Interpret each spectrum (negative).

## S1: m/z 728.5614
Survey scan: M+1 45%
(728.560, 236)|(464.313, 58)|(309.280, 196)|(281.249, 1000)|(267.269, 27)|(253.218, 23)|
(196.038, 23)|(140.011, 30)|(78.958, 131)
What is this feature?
Likely formula C41H80NO7P ([M-H]-, ion C41H79NO7P-). Likely class: Glycerophospholipids. Confidence 0.97. tR 426 s. Energy setting: 40.
Annotated peaks: 728.560 precursor | 464.313 C23H47NO6P- | 309.280 C20H37O2- | 281.249 C18H33O2-

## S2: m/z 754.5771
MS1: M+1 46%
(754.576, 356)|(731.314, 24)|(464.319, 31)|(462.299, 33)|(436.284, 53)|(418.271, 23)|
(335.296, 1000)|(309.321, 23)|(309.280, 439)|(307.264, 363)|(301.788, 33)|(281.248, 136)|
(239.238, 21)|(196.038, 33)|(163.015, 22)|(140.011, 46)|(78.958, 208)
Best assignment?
Likely formula C43H82NO7P ([M-H]-, ion C43H81NO7P-). Likely class: Glycerophospholipids. Confidence 0.97. tR 427 s. Energy setting: 40.
Annotated peaks: 754.576 precursor | 436.284 C21H43NO6P- | 335.296 C22H39O2- | 309.280 C20H37O2- | 307.264 C20H35O2- | 281.248 C18H33O2- | 140.011 C2H7NO4P-

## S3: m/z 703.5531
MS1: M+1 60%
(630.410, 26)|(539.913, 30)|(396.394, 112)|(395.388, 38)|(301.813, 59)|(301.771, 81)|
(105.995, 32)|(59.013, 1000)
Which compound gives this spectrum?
Unassigned. tR 428 s. Energy setting: 40.

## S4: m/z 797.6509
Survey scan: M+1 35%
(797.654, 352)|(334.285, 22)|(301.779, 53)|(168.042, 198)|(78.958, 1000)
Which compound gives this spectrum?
Unassigned. tR 428 s. Energy setting: 40.

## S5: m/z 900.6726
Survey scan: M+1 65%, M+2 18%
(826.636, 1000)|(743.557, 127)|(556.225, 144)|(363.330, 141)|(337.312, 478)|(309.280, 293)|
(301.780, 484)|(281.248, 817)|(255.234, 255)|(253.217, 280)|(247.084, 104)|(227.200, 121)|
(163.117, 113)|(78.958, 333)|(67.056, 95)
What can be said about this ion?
Fragments are those of a phosphatidylcholine. Mass fits PC 40:2, C48H92NO8P, as [M+CH3COO]-. Only the total of carbons and double bonds is known. tR 430 s. Energy setting: 40.
Annotated peaks: 743.557 C42H80O8P- | 337.312 C22H41O2- | 309.280 C20H37O2- | 281.248 C18H33O2- | 253.217 C16H29O2- | 247.084 C13H13NO4-• | 67.056 C5H7-

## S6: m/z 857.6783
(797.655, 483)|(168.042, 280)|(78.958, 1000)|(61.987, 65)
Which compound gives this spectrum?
Level 3: SM 42:2;O2 | C47H93N2O6P | [M+HCOO]-. Sum composition; the individual chains are not resolved. tR 431 s. Energy setting: 40.
Annotated peaks: 797.655 C46H90N2O6P- loss of C2H4O2 | 168.042 C4H11NO4P-

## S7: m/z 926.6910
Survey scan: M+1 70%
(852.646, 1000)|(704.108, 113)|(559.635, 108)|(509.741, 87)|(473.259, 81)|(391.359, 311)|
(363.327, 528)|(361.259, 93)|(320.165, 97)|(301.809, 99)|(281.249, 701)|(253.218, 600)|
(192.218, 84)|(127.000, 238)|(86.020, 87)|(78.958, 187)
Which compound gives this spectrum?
Fragments are those of a phosphatidylcholine. Mass fits PC 42:3, C50H94NO8P, as [M+CH3COO]-. Only the total of carbons and double bonds is known. tR 435 s. Energy setting: 40.
Annotated peaks: 852.646 C49H91NO8P- loss of C3H6O2 | 391.359 C26H47O2- | 363.327 C24H43O2- | 361.259 C19H37O6- | 320.165 C21H22NO2- | 281.249 C18H33O2- | 253.218 C16H29O2- | 78.958 O3P-

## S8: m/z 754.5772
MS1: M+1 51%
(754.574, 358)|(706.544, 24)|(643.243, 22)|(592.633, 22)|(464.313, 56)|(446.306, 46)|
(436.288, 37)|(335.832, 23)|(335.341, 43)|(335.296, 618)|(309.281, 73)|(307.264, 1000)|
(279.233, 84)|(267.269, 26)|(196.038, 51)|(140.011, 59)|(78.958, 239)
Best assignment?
Likely formula C43H82NO7P ([M-H]-, ion C43H81NO7P-). Likely class: Glycerophospholipids. Confidence 0.97. tR 435 s. Energy setting: 40.
Annotated peaks: 754.574 precursor | 335.296 C22H39O2- | 307.264 C20H35O2- | 279.233 C18H31O2- | 196.038 C5H11NO5P- | 140.011 C2H7NO4P-

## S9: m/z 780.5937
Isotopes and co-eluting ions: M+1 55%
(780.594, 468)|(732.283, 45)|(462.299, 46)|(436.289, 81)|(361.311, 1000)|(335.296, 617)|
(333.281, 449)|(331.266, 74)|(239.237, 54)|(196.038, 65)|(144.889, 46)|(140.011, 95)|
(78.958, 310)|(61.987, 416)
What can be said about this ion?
The ion is C45H83NO7P-. Likely class: Glycerophospholipids. Confidence 0.91. tR 437 s. Energy setting: 40.
Annotated peaks: 780.594 precursor | 462.299 C23H45NO6P- | 361.311 C24H41O2- | 335.296 C22H39O2- | 239.237 C16H31O- | 196.038 C5H11NO5P- | 140.011 C2H7NO4P-

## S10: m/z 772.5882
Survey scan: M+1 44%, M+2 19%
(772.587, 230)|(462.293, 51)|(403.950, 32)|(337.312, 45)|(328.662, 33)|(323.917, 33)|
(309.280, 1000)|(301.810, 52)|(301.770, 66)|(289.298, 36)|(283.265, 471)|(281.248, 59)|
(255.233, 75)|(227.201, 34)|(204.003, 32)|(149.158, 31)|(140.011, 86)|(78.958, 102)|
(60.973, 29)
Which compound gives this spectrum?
Lipid: PE 18:0_20:1 (C43H84NO8P, [M-H]-). Double-bond positions are not determined. tR 438 s. Energy setting: 40.
Annotated peaks: 772.587 precursor | 309.280 C20H37O2- | 283.265 C18H35O2- | 281.248 C18H33O2- | 255.233 C16H31O2- | 140.011 C2H7NO4P-

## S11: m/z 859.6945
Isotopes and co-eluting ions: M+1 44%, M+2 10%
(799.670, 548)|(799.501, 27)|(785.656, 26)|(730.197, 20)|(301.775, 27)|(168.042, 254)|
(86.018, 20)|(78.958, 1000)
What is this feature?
Fragments are those of a sphingomyelin. Mass fits SM 42:1;O2, C47H95N2O6P, as [M+HCOO]-. tR 438 s. Energy setting: 40.
Annotated peaks: 799.670 C46H92N2O6P- loss of C2H4O2 | 168.042 C4H11NO4P-

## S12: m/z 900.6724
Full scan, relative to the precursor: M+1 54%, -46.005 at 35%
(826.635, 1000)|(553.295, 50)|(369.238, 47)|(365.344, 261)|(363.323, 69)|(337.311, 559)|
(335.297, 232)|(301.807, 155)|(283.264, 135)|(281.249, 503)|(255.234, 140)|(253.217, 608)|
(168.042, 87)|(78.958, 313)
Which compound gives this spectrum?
Fragments are those of a phosphatidylcholine. Mass fits PC 40:2, C48H92NO8P, as [M+CH3COO]-. Sum composition; the individual chains are not resolved. tR 438 s. Energy setting: 40.
Annotated peaks: 337.311 C22H41O2- | 283.264 C18H35O2- | 281.249 C18H33O2- | 255.234 C16H31O2- | 253.217 C16H29O2- | 168.042 C4H11NO4P-

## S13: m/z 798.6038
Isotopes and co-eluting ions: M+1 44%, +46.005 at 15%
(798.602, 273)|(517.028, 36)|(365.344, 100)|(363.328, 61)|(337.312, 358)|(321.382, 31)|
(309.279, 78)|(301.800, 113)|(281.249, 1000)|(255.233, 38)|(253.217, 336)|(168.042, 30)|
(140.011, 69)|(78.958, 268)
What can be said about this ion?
PE 18:1_22:1, C45H86NO8P, [M-H]-; phosphatidylethanolamine by its class-specific fragments. tR 440 s. Energy setting: 40.
Annotated peaks: 798.602 precursor | 309.279 C20H37O2- | 281.249 C18H33O2- | 253.217 C16H29O2- | 140.011 C2H7NO4P-

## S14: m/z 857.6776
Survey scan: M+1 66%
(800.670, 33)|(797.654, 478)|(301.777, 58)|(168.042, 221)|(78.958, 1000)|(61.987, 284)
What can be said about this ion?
[M+HCOO]- of SM 42:2;O2, C47H93N2O6P (rule-based lipid annotation). tR 442 s. Energy setting: 40.
Annotated peaks: 797.654 C46H90N2O6P- loss of C2H4O2 | 168.042 C8H8O4-•

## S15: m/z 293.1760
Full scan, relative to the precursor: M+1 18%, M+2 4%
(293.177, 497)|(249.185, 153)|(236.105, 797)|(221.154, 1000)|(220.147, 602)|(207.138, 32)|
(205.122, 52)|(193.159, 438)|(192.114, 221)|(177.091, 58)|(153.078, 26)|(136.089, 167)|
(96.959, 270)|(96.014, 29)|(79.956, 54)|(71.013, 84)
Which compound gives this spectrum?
Precursor ion composition C17H25O4-; no structure assigned. tR 442 s. Energy setting: 40.
Annotated peaks: 293.177 precursor | 249.185 C16H25O2- loss of CO2 | 236.105 C13H16O4-• | 221.154 C14H21O2- loss of C3H4O2 | 220.147 C14H20O2-• | 205.122 C13H17O2- loss of C4H8O2 | 193.159 C13H21O- | 177.091 C11H13O2- | 136.089 C9H12O-• | 71.013 C3H3O2-

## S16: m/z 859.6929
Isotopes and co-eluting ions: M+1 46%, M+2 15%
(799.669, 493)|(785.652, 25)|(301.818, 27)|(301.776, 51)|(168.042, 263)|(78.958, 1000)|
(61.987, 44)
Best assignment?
sphingomyelin; SM 42:1;O2; C47H95N2O6P; [M+HCOO]-. Sum composition; the individual chains are not resolved. tR 443 s. Energy setting: 40.
Annotated peaks: 799.669 C46H92N2O6P- loss of C2H4O2 | 168.042 C4H11NO4P-

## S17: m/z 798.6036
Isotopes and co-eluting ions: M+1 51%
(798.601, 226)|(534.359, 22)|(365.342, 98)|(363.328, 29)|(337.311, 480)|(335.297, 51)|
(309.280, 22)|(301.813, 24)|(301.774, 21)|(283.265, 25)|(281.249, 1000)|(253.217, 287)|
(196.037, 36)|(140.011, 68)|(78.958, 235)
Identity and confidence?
Head-group and chain ions give phosphatidylethanolamine: PE 18:1_22:1, C45H86NO8P, [M-H]-. tR 444 s. Energy setting: 40.
Annotated peaks: 798.601 precursor | 365.342 C24H45O2- | 337.311 C22H41O2- | 281.249 C18H33O2- | 253.217 C16H29O2- | 140.011 C2H7NO4P-

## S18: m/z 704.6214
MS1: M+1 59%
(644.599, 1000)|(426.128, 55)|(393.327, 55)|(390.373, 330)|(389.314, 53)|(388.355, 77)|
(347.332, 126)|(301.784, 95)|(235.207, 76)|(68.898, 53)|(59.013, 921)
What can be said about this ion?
The ion is C44H82NO5-. Likely class: Sphingolipids. Confidence 1.00. tR 444 s. Energy setting: 40.
Annotated peaks: 644.599 C42H78NO3- loss of C2H4O2 | 390.373 C26H48NO- | 347.332 C24H43O- | 235.207 C16H27O-

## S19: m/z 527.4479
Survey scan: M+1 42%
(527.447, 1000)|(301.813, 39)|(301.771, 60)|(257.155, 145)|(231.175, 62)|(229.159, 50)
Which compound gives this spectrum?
Likely formula C35H60O3 ([M-H]-, ion C35H59O3-). Confidence 1.00. tR 445 s. Energy setting: 40.
Annotated peaks: 527.447 precursor | 257.155 C17H21O2- | 231.175 C16H23O- | 229.159 C16H21O-
Chance of each structure for C35H60O3 [M-H]-: CCCCCCCCCCCCCCCCCCOC(=O)C=Cc1cc(C(C)(C)C)c(O)c(C(C)(C)C)c1 (0.34) | CCCCCCCCCCCCCCCCCCOC(=O)C=Cc1cc(C(C)(C)C)cc(C(C)(C)C)c1O (0.06) | octadecyl 2-(3,5-ditert-butyl-2-hydroxyphenyl)prop-2-enoate, C=C(C(=O)OCCCCCCCCCCCCCCCCCC)c1cc(C(C)(C)C)cc(C(C)(C)C)c1O (0.04) | CCCCCCCCCCCCCCCC(CC)OC(=O)C=Cc1cc(C(C)(C)C)c(O)c(C(C)(C)C)c1 (0.03) | not listed (0.53)

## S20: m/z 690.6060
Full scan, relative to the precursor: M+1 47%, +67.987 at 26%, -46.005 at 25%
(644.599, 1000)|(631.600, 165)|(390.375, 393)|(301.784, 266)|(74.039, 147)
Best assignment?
The ion is C43H80NO5-. Confidence 0.96. tR 445 s. Energy setting: 40.
Annotated peaks: 644.599 C42H78NO3- loss of CH2O2

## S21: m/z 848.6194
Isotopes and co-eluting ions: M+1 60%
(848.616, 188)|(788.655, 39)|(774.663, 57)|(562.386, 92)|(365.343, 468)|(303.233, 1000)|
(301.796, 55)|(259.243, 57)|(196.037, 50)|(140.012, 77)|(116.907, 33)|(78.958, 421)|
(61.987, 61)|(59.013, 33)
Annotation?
phosphatidylethanolamine; PE 20:4_24:1; C49H88NO8P; [M-H]-. tR 446 s. Energy setting: 40.
Annotated peaks: 848.616 precursor | 562.386 C29H57NO7P- | 365.343 C24H45O2- | 303.233 C20H31O2- | 259.243 C19H31- | 140.012 C2H7NO4P-

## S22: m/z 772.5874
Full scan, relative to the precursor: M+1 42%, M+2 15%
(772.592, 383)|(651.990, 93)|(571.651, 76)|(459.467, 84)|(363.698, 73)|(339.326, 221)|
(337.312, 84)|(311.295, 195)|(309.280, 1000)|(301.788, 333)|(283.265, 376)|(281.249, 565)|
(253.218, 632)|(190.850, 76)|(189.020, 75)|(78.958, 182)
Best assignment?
[M-H]- of PE 38:1, C43H84NO8P. Confidence 0.95. tR 447 s. Energy setting: 40.
Annotated peaks: 772.592 precursor | 339.326 C22H43O2- | 337.312 C22H41O2- | 311.295 C20H39O2- | 309.280 C20H37O2- | 281.249 C18H33O2- | 253.218 C16H29O2-

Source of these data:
Sample origin: Homo sapiens
Instrument: Thermo Q Exactive HF hybrid Orbitrap
Study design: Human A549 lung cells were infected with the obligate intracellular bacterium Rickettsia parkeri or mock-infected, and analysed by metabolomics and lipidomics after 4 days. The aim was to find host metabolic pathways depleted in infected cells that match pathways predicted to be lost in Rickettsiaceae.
Time: 4 days
Treatment: mock infection (DMEM only)
Strain: A549
Material: A549 cells
Data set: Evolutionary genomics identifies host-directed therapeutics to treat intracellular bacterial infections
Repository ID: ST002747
